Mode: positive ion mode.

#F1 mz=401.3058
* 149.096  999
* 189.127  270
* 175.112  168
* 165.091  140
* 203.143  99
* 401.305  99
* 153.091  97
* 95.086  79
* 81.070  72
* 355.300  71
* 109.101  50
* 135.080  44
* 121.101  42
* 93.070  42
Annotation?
Ion formula probably C26H41O3+. Elutes at 8.4 min.

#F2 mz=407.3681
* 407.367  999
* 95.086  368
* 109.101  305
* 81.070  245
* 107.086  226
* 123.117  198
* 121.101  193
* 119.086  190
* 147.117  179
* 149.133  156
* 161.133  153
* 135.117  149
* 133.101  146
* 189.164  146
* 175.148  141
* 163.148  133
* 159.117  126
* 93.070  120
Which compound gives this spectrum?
Composition C30H47+; not identified further. Elutes at 8.5 min.

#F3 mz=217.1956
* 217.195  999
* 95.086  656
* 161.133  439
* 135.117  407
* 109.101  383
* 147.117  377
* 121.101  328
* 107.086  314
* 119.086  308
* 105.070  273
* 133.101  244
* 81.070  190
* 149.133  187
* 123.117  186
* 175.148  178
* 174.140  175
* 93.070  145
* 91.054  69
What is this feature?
Composition C16H25+; not identified further. Elutes at 8.5 min.

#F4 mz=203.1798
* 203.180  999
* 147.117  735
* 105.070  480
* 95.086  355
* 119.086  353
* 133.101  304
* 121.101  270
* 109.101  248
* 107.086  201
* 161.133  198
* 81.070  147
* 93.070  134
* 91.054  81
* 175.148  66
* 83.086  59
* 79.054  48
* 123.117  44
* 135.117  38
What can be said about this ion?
Composition C15H23+; not identified further. Elutes at 8.5 min.

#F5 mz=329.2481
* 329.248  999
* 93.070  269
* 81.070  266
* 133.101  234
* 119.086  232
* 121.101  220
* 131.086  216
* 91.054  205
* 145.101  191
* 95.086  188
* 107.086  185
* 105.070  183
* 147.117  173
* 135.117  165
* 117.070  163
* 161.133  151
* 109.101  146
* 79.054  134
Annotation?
Composition C22H33O2+; not identified further. Likely class: Fatty Acyls. Elutes at 8.5 min.

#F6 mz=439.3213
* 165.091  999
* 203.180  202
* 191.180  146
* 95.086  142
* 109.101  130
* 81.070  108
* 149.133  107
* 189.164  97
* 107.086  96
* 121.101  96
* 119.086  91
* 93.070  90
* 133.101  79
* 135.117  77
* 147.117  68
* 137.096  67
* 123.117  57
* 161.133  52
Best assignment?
Composition C29H43O3+; not identified further. Likely class: Prenol lipids. Elutes at 8.5 min.

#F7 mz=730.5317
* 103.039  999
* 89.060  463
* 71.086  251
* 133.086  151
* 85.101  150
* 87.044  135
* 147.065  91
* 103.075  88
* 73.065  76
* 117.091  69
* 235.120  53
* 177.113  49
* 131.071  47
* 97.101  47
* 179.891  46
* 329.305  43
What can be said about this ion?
Ion C36H76NO13+, likely [M+NH4]+ of C36H72O13; structure open. Likely class: Carboxylic acids and derivatives. Elutes at 8.6 min.
Possible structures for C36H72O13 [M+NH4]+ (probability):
- 0.30 CCCCCCCCCCCCCCOCCOCCOCCOCCOCCOCCOCCOCCOCCOCCOCC(=O)O
- 0.14 CCCCCCCCCCOCCOCCOCCOCCOCCOCCOCCOCCOCCOCCOCC(=O)OC(C)(C)C
- 0.56 something else

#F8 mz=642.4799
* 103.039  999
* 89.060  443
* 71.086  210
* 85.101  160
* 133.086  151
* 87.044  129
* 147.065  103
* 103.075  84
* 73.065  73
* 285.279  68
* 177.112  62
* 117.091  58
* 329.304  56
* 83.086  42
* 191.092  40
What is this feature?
Ion C32H68NO11+, likely [M+NH4]+ of C32H64O11; structure open. Elutes at 8.6 min.
Possible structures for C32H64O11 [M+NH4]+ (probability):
- 0.30 CCCCCCCCCCCCCCOCCOCCOCCOCCOCCOCCOCCOCCOCC(=O)O
- 0.06 CCCCCCCCCCOCCOCCOCCOCCOCCOCCOCCOCCOCC(=O)OC(C)(C)C
- 0.64 something else

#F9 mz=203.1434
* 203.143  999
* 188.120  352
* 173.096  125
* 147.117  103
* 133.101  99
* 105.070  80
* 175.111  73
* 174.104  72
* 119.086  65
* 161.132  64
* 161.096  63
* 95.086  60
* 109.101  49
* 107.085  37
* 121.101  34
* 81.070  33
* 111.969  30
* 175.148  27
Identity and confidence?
Composition C14H19O+; not identified further. Elutes at 8.7 min.

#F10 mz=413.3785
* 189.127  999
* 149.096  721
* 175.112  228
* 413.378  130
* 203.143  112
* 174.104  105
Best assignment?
Composition C29H49O+; not identified further. Likely class: Prenol lipids. Elutes at 8.7 min.

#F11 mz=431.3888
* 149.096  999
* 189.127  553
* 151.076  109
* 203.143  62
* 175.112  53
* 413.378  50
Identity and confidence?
Composition C29H51O2+; not identified further. Likely class: Prenol lipids. Elutes at 8.7 min.

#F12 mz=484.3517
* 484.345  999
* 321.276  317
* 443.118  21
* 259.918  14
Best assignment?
Unknown. Elutes at 8.7 min.

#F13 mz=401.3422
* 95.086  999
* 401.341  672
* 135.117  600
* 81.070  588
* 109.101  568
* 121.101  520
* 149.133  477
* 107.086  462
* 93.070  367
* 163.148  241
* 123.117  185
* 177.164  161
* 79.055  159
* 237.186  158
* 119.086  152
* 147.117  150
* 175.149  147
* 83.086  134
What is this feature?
Level 3: related to the [M+H-H2O]+ ion of Lithocholic acid, CC(CCC(=O)O)C1CCC2C3CCC4CC(O)CCC4(C)C3CCC12C, with +C3H6 (+42.0470 Da). Ion formula C27H45O2+. The link is tentative. Elutes at 8.8 min.

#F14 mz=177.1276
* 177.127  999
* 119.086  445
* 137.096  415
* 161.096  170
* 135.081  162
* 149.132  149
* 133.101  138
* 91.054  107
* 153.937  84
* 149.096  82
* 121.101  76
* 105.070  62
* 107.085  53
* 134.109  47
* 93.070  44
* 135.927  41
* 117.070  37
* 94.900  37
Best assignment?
Composition C12H17O+; not identified further. Elutes at 8.8 min.

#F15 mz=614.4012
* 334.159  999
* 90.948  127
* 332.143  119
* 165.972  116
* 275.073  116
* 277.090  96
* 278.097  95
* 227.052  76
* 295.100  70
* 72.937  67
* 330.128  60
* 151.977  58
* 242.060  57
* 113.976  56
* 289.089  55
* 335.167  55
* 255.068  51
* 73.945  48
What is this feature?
Not annotated. Elutes at 8.9 min.

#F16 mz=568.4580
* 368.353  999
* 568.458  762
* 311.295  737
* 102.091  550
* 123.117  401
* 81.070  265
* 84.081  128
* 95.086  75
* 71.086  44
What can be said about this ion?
Ion C33H62NO6+, likely [M+H]+ of C33H61NO6; structure open. Likely class: Fatty Acyls. Elutes at 8.9 min.
Possible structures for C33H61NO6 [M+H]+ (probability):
- 0.22 CCCCCCCCCCCCCCCCCC(=O)OCCN1C(C)(C)CC(OC(=O)CCC(=O)O)CC1(C)C (in silico)
- 0.78 something else

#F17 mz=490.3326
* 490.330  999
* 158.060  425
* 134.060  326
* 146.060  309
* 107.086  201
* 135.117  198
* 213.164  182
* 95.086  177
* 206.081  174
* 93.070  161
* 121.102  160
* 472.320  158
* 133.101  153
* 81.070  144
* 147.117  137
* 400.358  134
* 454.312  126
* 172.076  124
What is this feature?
Ion formula probably C32H44NO3+. Elutes at 8.9 min.

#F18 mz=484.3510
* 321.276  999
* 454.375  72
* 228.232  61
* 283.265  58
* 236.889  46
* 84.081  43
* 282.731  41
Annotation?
Unassigned. Elutes at 9.0 min.

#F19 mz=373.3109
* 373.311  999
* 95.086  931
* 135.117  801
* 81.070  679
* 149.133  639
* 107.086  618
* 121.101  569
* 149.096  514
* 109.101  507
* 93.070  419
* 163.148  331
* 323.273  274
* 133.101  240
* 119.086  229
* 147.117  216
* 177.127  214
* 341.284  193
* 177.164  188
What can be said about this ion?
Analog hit: Lithocholic acid | CC(CCC(=O)O)C1CCC2C3CCC4CC(O)CCC4(C)C3CCC12C | [M+H-H2O]+ | delta +14.0157 | +CH2. That gives C25H41O2+. Most simply one more CH2 (methylated form or homolog), position undetermined. The scaffold is a hypothesis. Elutes at 9.0 min.

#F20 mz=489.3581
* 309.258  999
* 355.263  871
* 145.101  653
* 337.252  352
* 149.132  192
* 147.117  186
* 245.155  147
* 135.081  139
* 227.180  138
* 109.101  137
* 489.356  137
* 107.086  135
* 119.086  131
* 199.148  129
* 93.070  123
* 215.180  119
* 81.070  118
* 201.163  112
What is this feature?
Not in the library, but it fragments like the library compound (CC(C)C(C)OC(=O)CCC(C)C1CCC2C3CCC4CC(O)CCC4(C)C3CC(=O)C12C) offset by +27.9949 = +CO. Ion C30H49O5+, neutral C30H48O5. The scaffold is a hypothesis. Elutes at 9.0 min.

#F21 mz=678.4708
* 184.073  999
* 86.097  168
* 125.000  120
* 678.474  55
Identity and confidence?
Composition C35H69NO9P+; not identified further. Likely class: Glycerophospholipids. Elutes at 9.0 min.

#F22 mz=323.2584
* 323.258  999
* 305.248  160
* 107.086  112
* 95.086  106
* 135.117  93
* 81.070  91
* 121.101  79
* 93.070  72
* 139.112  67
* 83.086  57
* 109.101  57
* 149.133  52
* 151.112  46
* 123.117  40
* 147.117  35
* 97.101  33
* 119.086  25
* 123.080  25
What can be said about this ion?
Ion C20H35O3+, likely [M+H]+ of C20H34O3; structure open. Likely class: Hydroxy acids and derivatives. Elutes at 9.0 min.
Possible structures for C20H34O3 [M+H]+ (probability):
- 0.19 CCCc1oc(CCCCCCCCCCC(=O)O)c(C)c1C
- 0.10 CCCCCc1oc(CCCCCCCCC(=O)O)c(C)c1C
- 0.71 something else

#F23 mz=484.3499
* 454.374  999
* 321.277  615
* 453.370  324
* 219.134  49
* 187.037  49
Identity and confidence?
Unassigned. Elutes at 9.1 min.

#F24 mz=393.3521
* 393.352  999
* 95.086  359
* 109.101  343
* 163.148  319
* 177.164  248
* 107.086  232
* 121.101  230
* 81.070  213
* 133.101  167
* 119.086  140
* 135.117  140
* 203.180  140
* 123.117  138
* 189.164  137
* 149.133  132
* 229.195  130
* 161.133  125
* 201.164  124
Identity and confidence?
Composition C29H45+; not identified further. Elutes at 9.1 min.

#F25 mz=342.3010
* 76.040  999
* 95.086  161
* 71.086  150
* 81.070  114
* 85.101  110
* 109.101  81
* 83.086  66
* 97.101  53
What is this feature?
C20H39NO3, [M+H]+: N-Stearoylglycine or an isomer (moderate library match). CCCCCCCCCCCCCCCCCC(=O)NCC(=O)O Chain isomers are possible. Elutes at 9.1 min.

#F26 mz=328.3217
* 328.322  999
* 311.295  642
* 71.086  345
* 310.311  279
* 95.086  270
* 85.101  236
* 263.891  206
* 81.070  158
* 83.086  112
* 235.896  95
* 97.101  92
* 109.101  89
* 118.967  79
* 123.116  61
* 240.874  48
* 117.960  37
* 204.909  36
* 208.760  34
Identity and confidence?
NAE 18:0, CCCCCCCCCCCCCCCCCC(=O)NCCO or a close isomer (C20H41NO2, [M+H]+). Likely class: Organonitrogen compounds. Elutes at 9.1 min.
Possible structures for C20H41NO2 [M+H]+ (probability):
- 0.45 NAE 18:0, CCCCCCCCCCCCCCCCCC(=O)NCCO
- 0.55 something else

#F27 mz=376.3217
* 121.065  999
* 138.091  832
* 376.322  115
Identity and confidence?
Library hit: CCCCCCCCCCCCCCCC(=O)NCCc1ccc(O)cc1; C24H41NO2; [M+H]+. Branching and double-bond position are not determined by this spectrum. Elutes at 9.1 min.

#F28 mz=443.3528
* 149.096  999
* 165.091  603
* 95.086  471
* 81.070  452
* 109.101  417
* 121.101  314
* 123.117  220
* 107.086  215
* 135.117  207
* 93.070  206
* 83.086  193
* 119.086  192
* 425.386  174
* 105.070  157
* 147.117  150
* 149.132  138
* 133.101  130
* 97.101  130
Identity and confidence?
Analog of 11-oxo-alpha-amyrin (CC1CCC2(C)CCC3(C)C(=CC(=O)C4C5(C)CCC(O)C(C)(C)C5CCC43C)C2C1C); mass difference +1.9793, +O -CH2. Likely C29H46O3, observed as [M+H]+. The scaffold is a hypothesis. Elutes at 9.2 min.

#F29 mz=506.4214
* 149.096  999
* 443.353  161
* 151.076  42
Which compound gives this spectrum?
Composition C31H56NO4+; not identified further. Elutes at 9.3 min.
Possible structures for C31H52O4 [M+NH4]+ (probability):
- 0.11 CC(=O)OC1Cc2c(C)c(O)c(C)c(C)c2OC1(C)CCCC(C)CCCC(C)CCCC(C)C
- 0.89 something else

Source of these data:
The study covers: Homo sapiens, Solanum lycopersicum
Mass spectrometer: Q Exactive
Method: C18-RTshift chromatography, positive mode, Q Exactive
Extract: 70/30 methanol/water, SPE
Material: mixture of extracts
Group: mixture percent fecal 1_fecal 2_tomato_serum: 0_50_0_50
Data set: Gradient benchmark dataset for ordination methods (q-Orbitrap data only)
